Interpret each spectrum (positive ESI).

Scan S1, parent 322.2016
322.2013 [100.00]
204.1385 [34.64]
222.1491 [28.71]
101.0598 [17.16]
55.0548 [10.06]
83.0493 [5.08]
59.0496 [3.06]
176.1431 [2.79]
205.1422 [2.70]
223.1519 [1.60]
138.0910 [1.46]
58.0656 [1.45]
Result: Composition C18H28NO4+; not identified further. It comes off at 2.8 min.
Annotated peaks: m/z 322.2013 C18H28NO4+ precursor; m/z 222.1491 C13H20NO2+ loss of C5H8O2; m/z 204.1385 C13H18NO+ loss of C5H10O3; m/z 176.1431 C12H18N+ loss of C6H10O4; m/z 138.0910 C8H12NO+ loss of C10H16O3; m/z 101.0598 C5H9O2+; m/z 83.0493 C5H7O+; m/z 59.0496 C3H7O+; m/z 58.0656 C3H8N+; m/z 55.0548 C4H7+

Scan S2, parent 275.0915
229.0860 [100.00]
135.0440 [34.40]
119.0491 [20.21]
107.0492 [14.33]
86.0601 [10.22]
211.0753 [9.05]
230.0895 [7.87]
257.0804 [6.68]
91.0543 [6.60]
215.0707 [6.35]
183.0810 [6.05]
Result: C15H15O5+; most likely C15H14O5 as [M+H]+. No structure assigned. It comes off at 3.0 min.
Annotated peaks: m/z 257.0804 C15H13O4+ loss of H2O; m/z 229.0860 C14H13O3+ loss of CH2O2; m/z 215.0707 C13H11O3+ loss of C2H4O2; m/z 211.0753 C14H11O2+ loss of CH2O2 + H2O; m/z 183.0810 C13H11O+ loss of C2H4O4; m/z 135.0440 C8H7O2+ loss of C7H8O3; m/z 119.0491 C8H7O+ loss of C7H8O4; m/z 107.0492 C7H7O+ loss of C8H8O4; m/z 91.0543 C7H7+ loss of C8H8O5

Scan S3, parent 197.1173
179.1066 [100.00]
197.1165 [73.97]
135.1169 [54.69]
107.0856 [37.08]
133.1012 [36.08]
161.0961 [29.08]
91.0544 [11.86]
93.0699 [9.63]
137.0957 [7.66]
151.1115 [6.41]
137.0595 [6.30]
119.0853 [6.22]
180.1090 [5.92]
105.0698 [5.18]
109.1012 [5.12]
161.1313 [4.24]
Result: Neutral formula C11H16O3 ([M+H]+); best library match Loliolide, SMILES CC1(C)CC(O)CC2(C)OC(=O)C=C12. It comes off at 2.7 min.
Annotated peaks: m/z 197.1165 C11H17O3+ precursor; m/z 179.1066 C11H15O2+ loss of H2O; m/z 161.0961 C11H13O+ loss of 2 H2O; m/z 151.1115 C10H15O+ loss of CH2O2; m/z 137.0957 C9H13O+ loss of C2H4O2; m/z 137.0595 C8H9O2+ loss of C3H8O; m/z 135.1169 C10H15+ loss of CH2O3; m/z 133.1012 C10H13+ loss of CH2O2 + H2O; m/z 119.0853 C9H11+ loss of C2H6O3; m/z 109.1012 C8H13+ loss of C3H4O3; m/z 107.0856 C8H11+ loss of C3H6O3; m/z 105.0698 C8H9+ loss of C3H8O3; m/z 93.0699 C7H9+ loss of C4H8O3; m/z 91.0544 C7H7+ loss of C4H10O3

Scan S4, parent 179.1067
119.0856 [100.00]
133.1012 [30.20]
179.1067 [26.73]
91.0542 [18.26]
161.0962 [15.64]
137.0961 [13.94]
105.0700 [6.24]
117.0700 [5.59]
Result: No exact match. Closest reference: 3-hydroxy-4,6-nonadienoic acid, CCC=CC=CC(O)CC(=O)O ([M+H-H2O]+ 153.0910), shifted by +26.0157 (+C2H2). 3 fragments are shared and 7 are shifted. That gives C11H15O2+. Reads as C2H2 more (two carbons and a double bond). Treat the relationship as a lead only. Co-elutes with S3, which gives this ion as a fragment: possibly formed in the source. It comes off at 2.7 min.
Annotated peaks: m/z 179.1067 C11H15O2+ precursor; m/z 161.0962 C11H13O+ loss of H2O; m/z 137.0961 C9H13O+ loss of C2H2O; m/z 133.1012 C10H13+ loss of CH2O2; m/z 119.0856 C9H11+ loss of C2H4O2; m/z 117.0700 C9H9+ loss of C2H6O2; m/z 105.0700 C8H9+ loss of C3H6O2; m/z 91.0542 C7H7+ loss of C4H8O2

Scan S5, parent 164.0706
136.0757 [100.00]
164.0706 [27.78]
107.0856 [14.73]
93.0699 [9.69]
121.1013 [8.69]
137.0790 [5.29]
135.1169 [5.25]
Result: Composition C9H10NO2+; not identified further. It comes off at 2.8 min.
Annotated peaks: m/z 164.0706 C9H10NO2+ precursor; m/z 136.0757 C8H10NO+ loss of CO; m/z 93.0699 C7H9+ loss of C2HNO2
Possible structures for C9H11NO3 [M+H-H2O]+ (probability): Tyrosine, NC(Cc1ccc(O)cc1)C(=O)O, p=15%; 2-(2-imino-6-oxocyclohexylidene)propanoic acid, CC(C(=O)O)=C1C(=N)CCCC1=O, p=5%; CC(=O)c1c(CO)cnc(C)c1O, p=4%; 3-Hydroxyphenylalanine, NC(Cc1cccc(O)c1)C(=O)O, p=3%; none of these, p=73%

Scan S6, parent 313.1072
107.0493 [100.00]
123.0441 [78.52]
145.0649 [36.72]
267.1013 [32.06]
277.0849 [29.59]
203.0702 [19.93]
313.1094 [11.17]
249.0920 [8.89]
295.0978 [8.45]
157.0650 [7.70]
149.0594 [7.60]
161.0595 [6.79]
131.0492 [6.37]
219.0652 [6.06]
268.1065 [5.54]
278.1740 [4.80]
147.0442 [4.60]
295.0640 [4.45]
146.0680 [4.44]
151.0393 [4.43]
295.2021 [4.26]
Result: Composition C18H17O5+; not identified further. It comes off at 2.8 min.
Annotated peaks: m/z 313.1094 C18H17O5+ precursor; m/z 267.1013 C17H15O3+ loss of CH2O2; m/z 249.0920 C17H13O2+ loss of CH2O2 + H2O; m/z 219.0652 C12H11O4+ loss of C6H6O; m/z 203.0702 C12H11O3+ loss of C6H6O2; m/z 161.0595 C10H9O2+ loss of C8H8O3; m/z 157.0650 C11H9O+ loss of C7H8O4; m/z 151.0393 C8H7O3+ loss of C10H10O2; m/z 149.0594 C9H9O2+ loss of C9H8O3; m/z 147.0442 C9H7O2+ loss of C9H10O3; m/z 145.0649 C10H9O+ loss of C8H8O4; m/z 131.0492 C9H7O+ loss of C9H10O4; m/z 123.0441 C7H7O2+ loss of C11H10O3; m/z 107.0493 C7H7O+

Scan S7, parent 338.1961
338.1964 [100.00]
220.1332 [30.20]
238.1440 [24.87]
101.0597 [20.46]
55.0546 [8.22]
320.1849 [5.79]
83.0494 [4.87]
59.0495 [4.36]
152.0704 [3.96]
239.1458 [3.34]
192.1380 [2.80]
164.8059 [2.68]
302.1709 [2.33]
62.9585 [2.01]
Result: Composition C18H28NO5+; not identified further. It comes off at 3.0 min.
Annotated peaks: m/z 338.1964 C18H28NO5+ precursor; m/z 320.1849 C18H26NO4+ loss of H2O; m/z 238.1440 C13H20NO3+ loss of C5H8O2; m/z 220.1332 C13H18NO2+ loss of C5H10O3; m/z 192.1380 C12H18NO+ loss of C6H10O4; m/z 152.0704 C8H10NO2+ loss of C10H18O3; m/z 101.0597 C5H9O2+; m/z 83.0494 C5H7O+; m/z 59.0495 C3H7O+; m/z 55.0546 C4H7+
Possible structures for C18H27NO5 [M+H]+ (probability): Neosarranicine, CC=C(C)C(=O)OC1CCN2CCC(COC(=O)C(=CC)CO)C12, p=11%; 3,6-tigloyloxy-7-hydroxytropane, CC=C(C)C(=O)OC1CC2C(O)C(OC(=O)C(C)=CC)C(C1)N2C, p=6%; none of these, p=83%

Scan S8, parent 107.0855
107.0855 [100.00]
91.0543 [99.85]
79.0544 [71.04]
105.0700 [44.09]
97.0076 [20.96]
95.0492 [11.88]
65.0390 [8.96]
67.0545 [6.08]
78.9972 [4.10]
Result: Composition C8H11+; not identified further. It comes off at 2.9 min.
Annotated peaks: m/z 107.0855 C8H11+ precursor; m/z 91.0543 C7H7+ loss of CH4; m/z 79.0544 C6H7+ loss of C2H4; m/z 67.0545 C5H7+ loss of C3H4; m/z 65.0390 C5H5+ loss of C3H6
Possible structures for C8H12O [M+H-H2O]+ (probability): 2,5-dimethylcyclohexa-2,4-dien-1-ol, CC1=CC=C(C)C(O)C1, p=7%; 1,5-dimethylcyclohexa-2,4-dien-1-ol, CC1=CC=CC(C)(O)C1, p=6%; 1,4-dimethylcyclohexa-2,4-dien-1-ol, CC1=CCC(C)(O)C=C1, p=5%; none of these, p=82%

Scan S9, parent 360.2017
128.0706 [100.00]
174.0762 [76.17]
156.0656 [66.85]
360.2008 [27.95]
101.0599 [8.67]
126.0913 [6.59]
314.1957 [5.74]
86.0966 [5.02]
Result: C17H30NO7+; most likely C17H29NO7 as [M+H]+. No structure assigned. It comes off at 2.7 min.
Annotated peaks: m/z 360.2008 C17H30NO7+ precursor; m/z 314.1957 C16H28NO5+ loss of CH2O2; m/z 174.0762 C7H12NO4+ loss of C10H18O3; m/z 156.0656 C7H10NO3+; m/z 128.0706 C6H10NO2+; m/z 126.0913 C7H12NO+; m/z 101.0599 C5H9O2+; m/z 86.0966 C5H12N+

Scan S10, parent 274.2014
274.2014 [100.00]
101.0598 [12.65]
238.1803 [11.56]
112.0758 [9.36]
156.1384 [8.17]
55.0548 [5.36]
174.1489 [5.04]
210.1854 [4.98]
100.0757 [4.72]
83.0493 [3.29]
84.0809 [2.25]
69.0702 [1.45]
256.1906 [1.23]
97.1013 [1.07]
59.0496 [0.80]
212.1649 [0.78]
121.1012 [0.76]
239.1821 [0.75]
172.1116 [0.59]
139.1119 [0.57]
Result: C14H28NO4+; most likely C14H27NO4 as [M+H]+. No structure assigned. It comes off at 2.7 min.
Annotated peaks: m/z 274.2014 C14H28NO4+ precursor; m/z 256.1906 C14H26NO3+ loss of H2O; m/z 238.1803 C14H24NO2+ loss of 2 H2O; m/z 212.1649 C12H22NO2+ loss of C2H6O2; m/z 210.1854 C13H24NO+ loss of CH2O2 + H2O; m/z 174.1489 C9H20NO2+ loss of C5H8O2; m/z 172.1116 C12H14N+ loss of C2H14O4; m/z 156.1384 C9H18NO+ loss of C5H10O3; m/z 139.1119 C9H15O+ loss of C5H13NO3; m/z 121.1012 C9H13+ loss of C5H15NO4; m/z 112.0758 C6H10NO+ loss of C8H18O3; m/z 101.0598 C5H9O2+ loss of C9H19NO2; m/z 100.0757 C5H10NO+ loss of C9H18O3; m/z 97.1013 C7H13+ loss of C7H15NO4; m/z 84.0809 C5H10N+ loss of C9H18O4; m/z 83.0493 C5H7O+ loss of C9H21NO3; m/z 69.0702 C5H9+; m/z 59.0496 C3H7O+; m/z 55.0548 C4H7+
Possible structures for C14H27NO4 [M+H]+ (probability): O=C(O)CCCCCCCCNCCCCC(=O)O (in silico), p=16%; none of these, p=84%

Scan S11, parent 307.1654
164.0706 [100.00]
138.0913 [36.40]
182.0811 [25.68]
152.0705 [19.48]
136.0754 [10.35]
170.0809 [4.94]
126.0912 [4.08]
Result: Composition C16H23N2O4+; not identified further. It comes off at 3.0 min.
Annotated peaks: m/z 182.0811 C9H12NO3+ loss of C7H11NO; m/z 170.0809 C8H12NO3+ loss of C8H11NO; m/z 164.0706 C9H10NO2+ loss of C7H13NO2; m/z 152.0705 C8H10NO2+ loss of C8H13NO2; m/z 138.0913 C8H12NO+ loss of C8H11NO3; m/z 136.0754 C8H10NO+ loss of C8H13NO3; m/z 126.0912 C7H12NO+ loss of C9H11NO3

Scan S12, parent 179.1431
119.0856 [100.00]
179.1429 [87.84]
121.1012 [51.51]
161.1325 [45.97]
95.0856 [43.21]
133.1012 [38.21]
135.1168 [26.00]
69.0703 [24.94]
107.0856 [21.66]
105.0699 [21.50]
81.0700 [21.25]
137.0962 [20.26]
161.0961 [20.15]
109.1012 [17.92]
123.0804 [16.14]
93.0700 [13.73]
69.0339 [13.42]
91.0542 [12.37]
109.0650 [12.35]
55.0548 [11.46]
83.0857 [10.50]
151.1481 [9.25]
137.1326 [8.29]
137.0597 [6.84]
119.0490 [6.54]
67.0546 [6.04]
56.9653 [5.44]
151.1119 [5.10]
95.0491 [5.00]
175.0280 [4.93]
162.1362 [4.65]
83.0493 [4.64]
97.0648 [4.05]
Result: Composition C12H19O+; not identified further. It comes off at 2.7 min.
Annotated peaks: m/z 179.1429 C12H19O+ precursor; m/z 161.1325 C12H17+ loss of H2O; m/z 151.1481 C11H19+ loss of CO; m/z 151.1119 C10H15O+ loss of C2H4; m/z 137.1326 C10H17+ loss of C2H2O; m/z 137.0962 C9H13O+ loss of C3H6; m/z 135.1168 C10H15+ loss of C2H4O; m/z 133.1012 C10H13+ loss of C2H6O; m/z 123.0804 C8H11O+ loss of C4H8; m/z 121.1012 C9H13+ loss of C3H6O; m/z 119.0856 C9H11+ loss of C3H8O; m/z 109.1012 C8H13+ loss of C4H6O; m/z 109.0650 C7H9O+ loss of C5H10; m/z 107.0856 C8H11+ loss of C4H8O; m/z 105.0699 C8H9+ loss of C4H10O; m/z 97.0648 C6H9O+ loss of C6H10; m/z 95.0856 C7H11+ loss of C5H8O; m/z 95.0491 C6H7O+ loss of C6H12; m/z 93.0700 C7H9+ loss of C5H10O; m/z 91.0542 C7H7+ loss of C5H12O; m/z 83.0857 C6H11+ loss of C6H8O; m/z 83.0493 C5H7O+ loss of C7H12; m/z 81.0700 C6H9+ loss of C6H10O; m/z 69.0703 C5H9+ loss of C7H10O; m/z 69.0339 C4H5O+ loss of C8H14; m/z 67.0546 C5H7+ loss of C7H12O; m/z 55.0548 C4H7+ loss of C8H12O

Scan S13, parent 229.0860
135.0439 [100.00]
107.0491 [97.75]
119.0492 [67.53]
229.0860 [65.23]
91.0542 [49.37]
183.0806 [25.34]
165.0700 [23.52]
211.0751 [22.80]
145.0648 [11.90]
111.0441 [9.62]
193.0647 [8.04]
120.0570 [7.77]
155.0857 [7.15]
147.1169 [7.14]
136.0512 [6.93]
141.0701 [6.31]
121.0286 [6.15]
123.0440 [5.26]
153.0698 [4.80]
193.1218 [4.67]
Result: Composition C14H13O3+; not identified further. Likely class: Stilbenes. It comes off at 3.0 min.
Annotated peaks: m/z 229.0860 C14H13O3+ precursor; m/z 211.0751 C14H11O2+ loss of H2O; m/z 193.0647 C14H9O+ loss of 2 H2O; m/z 183.0806 C13H11O+ loss of CH2O2; m/z 165.0700 C13H9+ loss of CH2O2 + H2O; m/z 155.0857 C12H11+ loss of C2H2O3; m/z 153.0698 C12H9+ loss of C2H4O3; m/z 145.0648 C10H9O+ loss of C4H4O2; m/z 141.0701 C11H9+ loss of C3H4O3; m/z 135.0439 C8H7O2+ loss of C6H6O; m/z 123.0440 C7H7O2+ loss of C7H6O; m/z 121.0286 C7H5O2+ loss of C7H8O; m/z 119.0492 C8H7O+ loss of C6H6O2; m/z 111.0441 C6H7O2+ loss of C8H6O; m/z 107.0491 C7H7O+ loss of C7H6O2; m/z 91.0542 C7H7+ loss of C7H6O3

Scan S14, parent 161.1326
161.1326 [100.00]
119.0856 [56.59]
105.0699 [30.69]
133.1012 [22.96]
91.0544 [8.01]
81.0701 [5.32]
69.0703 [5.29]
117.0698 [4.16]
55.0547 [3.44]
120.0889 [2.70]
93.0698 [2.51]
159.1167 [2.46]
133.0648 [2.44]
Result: Composition C12H17+; not identified further. It comes off at 2.7 min.
Annotated peaks: m/z 161.1326 C12H17+ precursor; m/z 133.1012 C10H13+ loss of C2H4; m/z 119.0856 C9H11+ loss of C3H6; m/z 117.0698 C9H9+ loss of C3H8; m/z 105.0699 C8H9+ loss of C4H8; m/z 93.0698 C7H9+ loss of C5H8; m/z 91.0544 C7H7+ loss of C5H10; m/z 81.0701 C6H9+ loss of C6H8; m/z 69.0703 C5H9+ loss of C7H8; m/z 55.0547 C4H7+ loss of C8H10

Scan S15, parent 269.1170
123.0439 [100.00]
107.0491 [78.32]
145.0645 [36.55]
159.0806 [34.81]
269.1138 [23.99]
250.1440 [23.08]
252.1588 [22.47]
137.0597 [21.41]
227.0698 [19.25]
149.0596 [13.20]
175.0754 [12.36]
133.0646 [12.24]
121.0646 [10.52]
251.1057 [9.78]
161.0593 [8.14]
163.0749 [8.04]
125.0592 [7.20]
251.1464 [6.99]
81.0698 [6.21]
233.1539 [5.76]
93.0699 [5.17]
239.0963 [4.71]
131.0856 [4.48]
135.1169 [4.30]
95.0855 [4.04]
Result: Composition C17H17O3+; not identified further. It comes off at 3.1 min.
Annotated peaks: m/z 227.0698 C14H11O3+ loss of C3H6; m/z 175.0754 C11H11O2+ loss of C6H6O; m/z 163.0749 C10H11O2+ loss of C7H6O; m/z 161.0593 C10H9O2+ loss of C7H8O; m/z 159.0806 C11H11O+ loss of C6H6O2; m/z 149.0596 C9H9O2+ loss of C8H8O; m/z 145.0645 C10H9O+ loss of C7H8O2; m/z 137.0597 C8H9O2+ loss of C9H8O; m/z 133.0646 C9H9O+ loss of C8H8O2; m/z 131.0856 C10H11+ loss of C7H6O3; m/z 125.0592 C7H9O2+ loss of C10H8O; m/z 123.0439 C7H7O2+ loss of C10H10O; m/z 121.0646 C8H9O+ loss of C9H8O2; m/z 107.0491 C7H7O+ loss of C10H10O2; m/z 95.0855 C7H11+ loss of C10H6O3; m/z 93.0699 C7H9+ loss of C10H8O3; m/z 81.0698 C6H9+ loss of C11H8O3

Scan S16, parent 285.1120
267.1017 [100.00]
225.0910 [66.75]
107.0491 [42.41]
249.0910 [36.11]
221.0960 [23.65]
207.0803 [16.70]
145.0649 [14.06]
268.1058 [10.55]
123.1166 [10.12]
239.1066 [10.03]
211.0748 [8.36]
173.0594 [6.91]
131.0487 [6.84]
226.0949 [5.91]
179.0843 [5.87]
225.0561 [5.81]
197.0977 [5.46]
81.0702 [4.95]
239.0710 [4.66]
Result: Composition C17H17O4+; not identified further. It comes off at 3.0 min.
Annotated peaks: m/z 267.1017 C17H15O3+ loss of H2O; m/z 249.0910 C17H13O2+ loss of 2 H2O; m/z 239.1066 C16H15O2+ loss of CH2O2; m/z 239.0710 C15H11O3+ loss of C2H6O; m/z 225.0910 C15H13O2+ loss of C2H4O2; m/z 221.0960 C16H13O+ loss of CH2O2 + H2O; m/z 211.0748 C14H11O2+ loss of C3H6O2; m/z 207.0803 C15H11O+ loss of C2H6O3; m/z 173.0594 C11H9O2+ loss of C6H8O2; m/z 145.0649 C10H9O+ loss of C7H8O3; m/z 131.0487 C9H7O+ loss of C8H10O3; m/z 107.0491 C7H7O+ loss of C10H10O3; m/z 81.0702 C6H9+

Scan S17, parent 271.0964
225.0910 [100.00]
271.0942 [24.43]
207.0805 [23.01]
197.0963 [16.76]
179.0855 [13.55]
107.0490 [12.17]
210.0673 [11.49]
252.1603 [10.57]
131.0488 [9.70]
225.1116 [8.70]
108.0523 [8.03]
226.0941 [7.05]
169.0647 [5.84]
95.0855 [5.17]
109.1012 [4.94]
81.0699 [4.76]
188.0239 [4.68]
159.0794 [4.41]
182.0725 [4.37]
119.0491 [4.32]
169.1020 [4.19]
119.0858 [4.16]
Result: C16H15O4+; most likely C16H14O4 as [M+H]+. No structure assigned. It comes off at 3.1 min.
Annotated peaks: m/z 271.0942 C16H15O4+ precursor; m/z 225.0910 C15H13O2+ loss of CH2O2; m/z 210.0673 C14H10O2+•; m/z 207.0805 C15H11O+ loss of CH2O2 + H2O; m/z 197.0963 C14H13O+ loss of C2H2O3; m/z 179.0855 C14H11+ loss of C2H4O4; m/z 169.1020 C13H13+ loss of C3H2O4; m/z 169.0647 C12H9O+ loss of C4H6O3; m/z 131.0488 C9H7O+ loss of C7H8O3; m/z 119.0858 C9H11+ loss of C7H4O4; m/z 119.0491 C8H7O+ loss of C8H8O3; m/z 107.0490 C7H7O+ loss of C9H8O3; m/z 81.0699 C6H9+ loss of C10H6O4
Possible structures for C16H14O4 [M+H]+ (probability): 2-(6-hydroxy-9H-xanthen-3-yl)propanoic acid, CC(C(=O)O)c1ccc2c(c1)Oc1cc(O)ccc1C2, p=15%; O=C(O)Cc1cc(O)cc(C=Cc2ccc(O)cc2)c1, p=8%; 2-[3-(3-hydroxybenzoyl)phenyl]propanoic acid, CC(C(=O)O)c1cccc(C(=O)c2cccc(O)c2)c1, p=3%; none of these, p=74%

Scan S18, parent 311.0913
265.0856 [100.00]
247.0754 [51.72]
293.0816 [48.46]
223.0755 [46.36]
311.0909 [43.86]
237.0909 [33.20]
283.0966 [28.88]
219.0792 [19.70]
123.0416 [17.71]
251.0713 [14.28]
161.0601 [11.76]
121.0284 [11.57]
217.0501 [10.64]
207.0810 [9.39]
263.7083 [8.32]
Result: Composition C18H15O5+; not identified further. It comes off at 3.0 min.
Annotated peaks: m/z 311.0909 C18H15O5+ precursor; m/z 293.0816 C18H13O4+ loss of H2O; m/z 283.0966 C17H15O4+ loss of CO; m/z 265.0856 C17H13O3+ loss of CH2O2; m/z 251.0713 C16H11O3+ loss of C2H4O2; m/z 247.0754 C17H11O2+ loss of CH2O2 + H2O; m/z 237.0909 C16H13O2+ loss of C2H2O3; m/z 223.0755 C15H11O2+ loss of C3H4O3; m/z 217.0501 C12H9O4+ loss of C6H6O; m/z 207.0810 C15H11O+ loss of C3H4O4; m/z 161.0601 C10H9O2+ loss of C8H6O3; m/z 121.0284 C7H5O2+ loss of C11H10O3

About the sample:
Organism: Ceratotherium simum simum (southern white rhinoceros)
MS platform: Q Exactive
Sex: female
Extract: methanol-water (1:1)
Method: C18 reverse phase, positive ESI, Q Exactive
Latitude and longitude as deposited: 32.88 N, 117.23 W
Health: healthy
Setting: zoo
Material: feces
Title: SD Zoo - Rhino fecal samples 2019
Keywords: Rhino, fecal
Accession: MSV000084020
